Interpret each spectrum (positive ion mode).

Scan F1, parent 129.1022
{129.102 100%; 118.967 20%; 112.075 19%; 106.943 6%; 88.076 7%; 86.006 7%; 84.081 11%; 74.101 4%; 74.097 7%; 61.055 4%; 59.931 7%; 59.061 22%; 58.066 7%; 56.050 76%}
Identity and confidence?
Ion formula C6H13N2O+; adduct and structure open. Estimated probability 1.00. Eluted at 9.2 min.
Peak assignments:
  56.050 = C3H6N+ (loss of C3H7NO)
  58.066 = C3H8N+ (loss of C3H5NO)
  59.061 = C2H7N2+ (loss of C4H6O)
  74.097 = C4H12N+ (loss of C2HNO)
  84.081 = C5H10N+ (loss of CH3NO)
  88.076 = C4H10NO+ (loss of C2H3N)
  112.075 = C6H10NO+ (loss of NH3)
  129.102 = C6H13N2O+ (precursor)

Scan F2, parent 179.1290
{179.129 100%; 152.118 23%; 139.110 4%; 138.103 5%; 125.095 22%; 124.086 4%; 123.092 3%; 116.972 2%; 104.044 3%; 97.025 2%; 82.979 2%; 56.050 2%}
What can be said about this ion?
Likely formula C9H14N4 ([M+H]+, ion C9H15N4+). Estimated probability 0.89. Eluted at 10.9 min.
Peak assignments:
  56.050 = C3H6N+
  123.092 = C7H11N2+ (loss of C2H4N2)
  124.086 = C6H10N3+ (loss of C3H5N)
  138.103 = C7H12N3+ (loss of C2H3N)
  152.118 = C8H14N3+ (loss of HCN)
  179.129 = C9H15N4+ (precursor)

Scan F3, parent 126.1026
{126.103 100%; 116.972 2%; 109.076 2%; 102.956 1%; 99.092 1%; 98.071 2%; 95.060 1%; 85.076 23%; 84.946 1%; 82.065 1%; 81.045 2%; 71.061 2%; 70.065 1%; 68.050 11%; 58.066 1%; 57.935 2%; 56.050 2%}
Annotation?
Ion formula C6H12N3+; adduct and structure open. Estimated probability 1.00. Eluted at 11.2 min.
Peak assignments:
  56.050 = C3H6N+ (loss of C3H6N2)
  68.050 = C4H6N+ (loss of C2H6N2)
  71.061 = C3H7N2+ (loss of C3H5N)
  81.045 = C4H5N2+ (loss of C2H7N)
  85.076 = C4H9N2+ (loss of C2H3N)
  98.071 = C4H8N3+ (loss of C2H4)
  109.076 = C6H9N2+ (loss of NH3)
  126.103 = C6H12N3+ (precursor)

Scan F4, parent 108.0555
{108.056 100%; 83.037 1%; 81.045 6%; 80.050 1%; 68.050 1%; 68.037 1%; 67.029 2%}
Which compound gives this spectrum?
Likely formula C5H5N3 ([M+H]+, ion C5H6N3+). Estimated probability 0.81. Eluted at 11.7 min.
Peak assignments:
  67.029 = C3H3N2+ (loss of C2H3N)
  68.050 = C4H6N+ (loss of CN2)
  81.045 = C4H5N2+ (loss of HCN)
  108.056 = C5H6N3+ (precursor)

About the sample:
MS platform: Q Exactive
Run type: blank
Method: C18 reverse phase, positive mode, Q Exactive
Title: ONR Primary - plasma
